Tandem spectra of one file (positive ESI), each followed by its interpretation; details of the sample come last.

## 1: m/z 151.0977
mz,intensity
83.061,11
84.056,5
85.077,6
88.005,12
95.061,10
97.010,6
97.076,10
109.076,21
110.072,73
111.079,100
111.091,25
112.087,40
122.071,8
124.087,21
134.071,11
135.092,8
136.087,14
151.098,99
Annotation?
Composition C7H11N4+; not identified further. Estimated probability 0.99. RT 7.2 min.
Peak assignments: 83.061 C4H7N2+ (C3H4N2 lost); 84.056 C3H6N3+ (C4H5N lost); 85.077 C4H9N2+ (C3H2N2 lost); 95.061 C5H7N2+ (C2H4N2 lost); 97.076 C5H9N2+ (C2H2N2 lost); 109.076 C6H9N2+ (CH2N2 lost); 110.072 C5H8N3+ (C2H3N lost); 111.091 C6H11N2+ (CN2 lost); 112.087 C5H10N3+ (C2HN lost); 122.071 C6H8N3+ (CH3N lost); 124.087 C6H10N3+ (HCN lost); 134.071 C7H8N3+ (NH3 lost); 151.098 precursor

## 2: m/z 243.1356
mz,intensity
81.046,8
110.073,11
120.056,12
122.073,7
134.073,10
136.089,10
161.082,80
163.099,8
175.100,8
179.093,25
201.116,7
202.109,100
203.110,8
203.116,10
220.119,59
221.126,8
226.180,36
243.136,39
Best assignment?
Composition C12H15N6+; not identified further. This ion alone may not settle the call. Estimated probability 0.97. RT 7.3 min.
Peak assignments: 120.056 C6H6N3+; 161.082 C8H9N4+ (C4H6N2 lost); 202.109 C10H12N5+ (C2H3N lost); 243.136 precursor

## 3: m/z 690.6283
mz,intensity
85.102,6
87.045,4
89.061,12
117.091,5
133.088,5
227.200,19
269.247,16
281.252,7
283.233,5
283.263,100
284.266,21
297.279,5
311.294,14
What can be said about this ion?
No annotation. RT 7.3 min.

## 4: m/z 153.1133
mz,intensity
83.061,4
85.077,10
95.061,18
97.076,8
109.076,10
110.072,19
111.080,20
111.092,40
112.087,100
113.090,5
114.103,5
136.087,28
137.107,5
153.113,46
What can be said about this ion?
Composition C7H13N4+; not identified further. Estimated probability 1.00. RT 7.3 min.
Peak assignments: 83.061 C4H7N2+ (C3H6N2 lost); 85.077 C4H9N2+ (C3H4N2 lost); 95.061 C5H7N2+ (C2H6N2 lost); 97.076 C5H9N2+ (C2H4N2 lost); 109.076 C6H9N2+ (CH4N2 lost); 110.072 C5H8N3+ (C2H5N lost); 111.092 C6H11N2+ (CH2N2 lost); 112.087 C5H10N3+ (C2H3N lost); 114.103 C5H12N3+ (C2HN lost); 136.087 C7H10N3+ (NH3 lost); 153.113 precursor

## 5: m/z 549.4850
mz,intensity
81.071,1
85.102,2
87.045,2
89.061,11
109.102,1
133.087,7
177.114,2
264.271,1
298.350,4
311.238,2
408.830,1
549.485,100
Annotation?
No annotation. RT 7.5 min.

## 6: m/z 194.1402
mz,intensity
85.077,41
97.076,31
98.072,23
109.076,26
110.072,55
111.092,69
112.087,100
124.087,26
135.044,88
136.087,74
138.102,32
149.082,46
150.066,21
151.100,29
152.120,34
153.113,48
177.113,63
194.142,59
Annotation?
Composition C9H16N5+; not identified further. Estimated probability 0.99. RT 7.5 min.
Peak assignments: 85.077 C4H9N2+; 97.076 C5H9N2+ (C4H7N3 lost); 98.072 C4H8N3+ (C5H8N2 lost); 109.076 C6H9N2+ (C3H7N3 lost); 110.072 C5H8N3+ (C4H8N2 lost); 111.092 C6H11N2+ (C3H5N3 lost); 112.087 C5H10N3+ (C4H6N2 lost); 124.087 C6H10N3+ (C3H6N2 lost); 136.087 C7H10N3+ (C2H6N2 lost); 138.102 C7H12N3+ (C2H4N2 lost); 149.082 C7H9N4+ (C2H7N lost); 153.113 C7H13N4+ (C2H3N lost)

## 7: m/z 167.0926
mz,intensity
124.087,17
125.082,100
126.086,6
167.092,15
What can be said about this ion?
C7H11N4O+; most likely C7H10N4O as [M+H]+. No structure assigned. Class: Organonitrogen compounds. Estimated probability 0.95. RT 7.6 min.
Peak assignments: 124.087 C6H10N3+ (HNCO lost); 125.082 C5H9N4+ (C2H2O lost); 167.092 precursor
Ranked candidates for C7H10N4O [M+H]+: CC(=O)Nc1nc(C)nc(C)n1 (in silico), p=0.06; CC(=O)Nc1nnc(C)c(C)n1 (in silico), p=0.05; N-[6-(methylamino)pyrimidin-4-yl]acetamide, CNc1cc(NC(C)=O)ncn1, p=0.04; none of these, p=0.85

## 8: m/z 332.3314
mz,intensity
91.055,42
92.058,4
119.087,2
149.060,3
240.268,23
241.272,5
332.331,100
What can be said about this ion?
Composition C23H42N+; not identified further. Class: Benzene and substituted derivatives. Estimated probability 1.00. RT 7.7 min.
Peak assignments: 91.055 C7H7+; 240.268 C16H34N+ (C7H8 lost); 332.331 precursor

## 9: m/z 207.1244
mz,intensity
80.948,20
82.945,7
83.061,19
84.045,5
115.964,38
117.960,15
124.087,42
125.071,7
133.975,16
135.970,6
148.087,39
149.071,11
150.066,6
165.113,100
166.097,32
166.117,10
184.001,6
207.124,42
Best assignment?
Composition C10H15N4O+; not identified further. Estimated probability 0.95. RT 7.8 min.
Peak assignments: 83.061 C4H7N2+; 84.045 C4H6NO+; 124.087 C6H10N3+ (C4H5NO lost); 125.071 C6H9N2O+ (C4H6N2 lost); 148.087 C8H10N3+ (C2H5NO lost); 149.071 C8H9N2O+ (C2H6N2 lost); 150.066 C7H8N3O+ (C3H7N lost); 165.113 C8H13N4+ (C2H2O lost); 166.097 C8H12N3O+ (C2H3N lost); 207.124 precursor

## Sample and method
Listed for the study as a whole: Homo sapiens, environmental samples
Mass spectrometer: Orbitrap (Q-Exactive)
Study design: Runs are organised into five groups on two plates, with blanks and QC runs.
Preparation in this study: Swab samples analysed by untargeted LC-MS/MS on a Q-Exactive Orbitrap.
Material: swab
